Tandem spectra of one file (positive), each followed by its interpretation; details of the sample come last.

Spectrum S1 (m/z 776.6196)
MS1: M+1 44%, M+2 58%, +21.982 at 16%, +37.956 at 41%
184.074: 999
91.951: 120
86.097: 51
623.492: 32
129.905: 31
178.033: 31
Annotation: Lipid: PC 35:0 (C43H86NO8P, [M+H]+). Retention time: 13.5 min. CE 27.5.
Fragment ions: 86.097 = C5H12N+ | 184.074 = C5H15NO4P+

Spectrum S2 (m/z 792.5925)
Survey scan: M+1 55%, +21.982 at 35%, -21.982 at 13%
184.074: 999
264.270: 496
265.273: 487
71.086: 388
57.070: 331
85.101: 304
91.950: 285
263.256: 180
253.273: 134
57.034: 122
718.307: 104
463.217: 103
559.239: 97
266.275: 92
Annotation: Lipid: PC O-38:6 (C46H82NO7P, [M+H]+). Retention time: 13.5 min. CE 27.5.
Fragment ions: 57.034 = C3H5O+ | 57.070 = C4H9+ | 71.086 = C5H11+ | 85.101 = C6H13+ | 184.074 = C5H15NO4P+ | 264.270 = C18H34N+

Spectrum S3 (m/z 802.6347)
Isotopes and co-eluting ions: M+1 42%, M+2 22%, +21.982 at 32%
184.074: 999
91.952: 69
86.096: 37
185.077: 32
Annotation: phosphatidylcholine; PC 37:1; C45H88NO8P; [M+H]+. Retention time: 13.5 min. CE 27.5.
Fragment ions: 184.074 = C5H15NO4P+

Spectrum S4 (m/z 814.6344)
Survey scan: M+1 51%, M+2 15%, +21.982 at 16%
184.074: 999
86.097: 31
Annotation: Ion C46H89NO8P+, likely [M+H]+ of C46H88NO8P; structure open. Class: Glycerophospholipids. Retention time: 13.6 min. CE 27.5.
Fragment ions: 184.074 = C5H15NO4P+

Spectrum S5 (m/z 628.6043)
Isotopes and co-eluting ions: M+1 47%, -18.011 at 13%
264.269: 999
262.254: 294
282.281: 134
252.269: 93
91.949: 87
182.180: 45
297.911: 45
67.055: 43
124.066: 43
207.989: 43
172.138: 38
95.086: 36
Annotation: Lipid: Cer 18:1;O2/24:2 (C42H79NO3, [M+H-H2O]+). Double-bond positions are not determined. Retention time: 13.6 min. CE 27.5.
Fragment ions: 67.055 = C5H7+ | 252.269 = C17H34N+ | 262.254 = C18H32N+ | 264.269 = C18H34N+ | 282.281 = C18H36NO+

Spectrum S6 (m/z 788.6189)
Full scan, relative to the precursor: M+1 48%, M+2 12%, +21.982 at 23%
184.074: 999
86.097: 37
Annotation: Ion C44H87NO8P+, likely [M+H]+ of C44H86NO8P; structure open. Class: Glycerophospholipids. Retention time: 13.6 min. CE 27.5.
Fragment ions: 184.074 = C5H15NO4P+

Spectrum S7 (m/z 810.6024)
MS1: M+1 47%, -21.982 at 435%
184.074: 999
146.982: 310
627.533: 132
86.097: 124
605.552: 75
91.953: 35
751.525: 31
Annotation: Ion formula C44H86NNaO8P+; adduct and structure open. Class: Glycerophospholipids. Retention time: 13.6 min. CE 27.5.
Fragment ions: 86.097 = C5H12N+ | 146.982 = C2H5NaO4P+

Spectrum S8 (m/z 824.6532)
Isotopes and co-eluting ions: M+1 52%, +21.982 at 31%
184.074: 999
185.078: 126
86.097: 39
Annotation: ether phosphatidylcholine; PC O-40:4; C48H90NO7P; [M+H]+. Retention time: 13.6 min. CE 27.5.
Fragment ions: 184.074 = C5H15NO4P+

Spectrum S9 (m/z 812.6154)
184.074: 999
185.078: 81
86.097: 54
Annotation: Ion C46H87NO8P+, likely [M+H]+ of C46H86NO8P; structure open. Class: Glycerophospholipids. Retention time: 13.6 min. CE 27.5.
Fragment ions: 86.097 = C5H12N+ | 184.074 = C5H15NO4P+

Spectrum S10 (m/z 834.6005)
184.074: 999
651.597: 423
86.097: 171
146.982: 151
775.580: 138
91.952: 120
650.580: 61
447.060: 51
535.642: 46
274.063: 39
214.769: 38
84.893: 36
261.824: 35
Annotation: Ion formula C46H86NNaO8P+; adduct and structure open. Class: Glycerophospholipids. This ion alone may not settle the call. Retention time: 13.6 min. CE 27.5.
Fragment ions: 86.097 = C5H12N+ | 146.982 = C2H5NaO4P+

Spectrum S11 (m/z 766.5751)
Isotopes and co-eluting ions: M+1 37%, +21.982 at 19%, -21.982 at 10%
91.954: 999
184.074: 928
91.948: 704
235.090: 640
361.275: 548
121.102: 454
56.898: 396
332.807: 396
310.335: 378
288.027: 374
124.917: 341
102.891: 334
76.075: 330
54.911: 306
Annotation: ether phosphatidylcholine; PC O-36:5; C44H80NO7P; [M+H]+. Only the total of carbons and double bonds is known. Retention time: 13.6 min. CE 27.5.
Fragment ions: 76.075 = C3H10NO+ | 121.102 = C9H13+ | 184.074 = C5H15NO4P+ | 288.027 = C10H11NO7P+ | 361.275 = C23H37O3+

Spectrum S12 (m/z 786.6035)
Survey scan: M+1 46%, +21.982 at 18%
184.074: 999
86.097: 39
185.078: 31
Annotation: Lipid: PC 36:2 (C44H84NO8P, [M+H]+). Retention time: 13.7 min. CE 27.5.
Fragment ions: 184.074 = C5H15NO4P+

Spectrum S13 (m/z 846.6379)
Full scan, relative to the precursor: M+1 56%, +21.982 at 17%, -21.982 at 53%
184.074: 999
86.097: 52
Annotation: [M+H]+ of PC O-42:7, C50H88NO7P (rule-based lipid annotation). Retention time: 13.7 min. CE 27.5.
Fragment ions: 86.097 = C5H12N+ | 184.074 = C5H15NO4P+

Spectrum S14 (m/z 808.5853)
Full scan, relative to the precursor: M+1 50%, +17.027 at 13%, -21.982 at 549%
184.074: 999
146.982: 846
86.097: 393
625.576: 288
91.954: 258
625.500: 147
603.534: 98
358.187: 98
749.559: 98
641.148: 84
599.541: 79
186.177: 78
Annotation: Ion formula C44H84NNaO8P+; adduct and structure open. Class: Glycerophospholipids. This ion alone may not settle the call. Retention time: 13.7 min. CE 27.5.
Fragment ions: 86.097 = C5H12N+ | 146.982 = C2H5NaO4P+ | 625.576 = C39H77O5+

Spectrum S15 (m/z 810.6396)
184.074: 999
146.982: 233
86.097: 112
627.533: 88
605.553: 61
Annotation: Ion formula C47H89NO7P+; adduct and structure open. Retention time: 13.7 min. CE 27.5.
Fragment ions: 86.097 = C5H12N+ | 184.074 = C5H15NO4P+ | 605.553 = C39H73O4+ | 627.533 = C41H71O4+

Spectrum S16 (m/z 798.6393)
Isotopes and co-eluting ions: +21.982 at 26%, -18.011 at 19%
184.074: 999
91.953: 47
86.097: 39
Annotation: Level 3: PC O-38:3 | C46H88NO7P | [M+H]+. Sum composition; the individual chains are not resolved. Retention time: 13.8 min. CE 27.5.
Fragment ions: 184.074 = C5H15NO4P+

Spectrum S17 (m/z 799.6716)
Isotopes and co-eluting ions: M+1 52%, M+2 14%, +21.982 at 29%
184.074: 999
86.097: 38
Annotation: Lipid SM 41:2;O2 (C46H91N2O6P, [M+H]+); chains and positions are not fixed. Retention time: 13.8 min. CE 27.5.
Fragment ions: 184.074 = C5H15NO4P+

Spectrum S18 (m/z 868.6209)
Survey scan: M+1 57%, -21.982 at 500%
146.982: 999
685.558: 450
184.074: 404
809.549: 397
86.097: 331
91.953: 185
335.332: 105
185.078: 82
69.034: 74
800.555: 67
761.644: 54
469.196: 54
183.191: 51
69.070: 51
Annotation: Lipid PC O-42:7 (C50H88NO7P, [M+Na]+); chains and positions are not fixed. This ion alone may not settle the call. Retention time: 13.8 min. CE 27.5.
Fragment ions: 69.034 = C4H5O+ | 69.070 = C5H9+ | 86.097 = C5H12N+ | 146.982 = C2H5NaO4P+ | 335.332 = C23H43O+ | 761.644 = C49H86NaO4+ | 800.555 = C45H80NNaO7P+ loss of C5H8 | 809.549 = C47H79NaO7P+ loss of C3H9N

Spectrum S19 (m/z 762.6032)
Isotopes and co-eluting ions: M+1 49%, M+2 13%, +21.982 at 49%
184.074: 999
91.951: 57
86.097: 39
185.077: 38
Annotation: PC 34:0, C42H84NO8P, [M+H]+; phosphatidylcholine by its class-specific fragments. Retention time: 13.8 min. CE 27.5.
Fragment ions: 184.074 = C5H15NO4P+

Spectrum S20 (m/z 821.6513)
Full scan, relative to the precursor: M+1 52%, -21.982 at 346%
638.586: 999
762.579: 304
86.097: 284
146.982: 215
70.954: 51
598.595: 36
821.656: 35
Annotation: Ion C46H91N2NaO6P+, likely [M+Na]+ of C46H91N2O6P; structure open. Class: Sphingolipids. Retention time: 13.8 min. CE 27.5.
Fragment ions: 86.097 = C5H12N+ | 146.982 = C2H5NaO4P+ | 762.579 = C43H82NNaO6P+ loss of C3H9N | 821.656 = precursor

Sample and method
Organism: Mus musculus
Acquired on: Thermo Q Exactive Orbitrap
Study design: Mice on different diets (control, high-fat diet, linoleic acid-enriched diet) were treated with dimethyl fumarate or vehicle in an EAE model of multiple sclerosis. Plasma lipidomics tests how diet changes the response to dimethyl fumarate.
Run details: treatment: vehicle; medium: control diet; material: blood plasma; chromatography: Reversed phase; Thermo Acclaim C30 (150 x 2.1mm,3um); sample source: Plasma
Project: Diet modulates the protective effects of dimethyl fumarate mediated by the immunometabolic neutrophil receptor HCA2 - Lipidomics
